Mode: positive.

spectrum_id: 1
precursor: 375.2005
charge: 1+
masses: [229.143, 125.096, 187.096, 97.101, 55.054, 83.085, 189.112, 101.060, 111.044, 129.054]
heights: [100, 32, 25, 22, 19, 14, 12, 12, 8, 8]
ion: ["C12H21O4+", "C8H13O+", "C9H15O4+", "C7H13+", "C4H7+", "C6H11+", "C9H17O4+", "C5H9O2+", "C6H7O2+", "C6H9O3+"]
Assignment: The ion is C18H31O8+. Retention 5.7 min.

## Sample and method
Source: Mus musculus
Acquired on: Q Exactive
Study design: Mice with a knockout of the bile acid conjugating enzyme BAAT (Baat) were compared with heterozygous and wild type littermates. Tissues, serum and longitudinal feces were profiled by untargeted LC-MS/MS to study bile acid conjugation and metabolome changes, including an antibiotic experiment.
Material: blood serum
Extract: 70% methanol
Genotype: Baat knockout
Project: BAAT knockout mouse metabolome
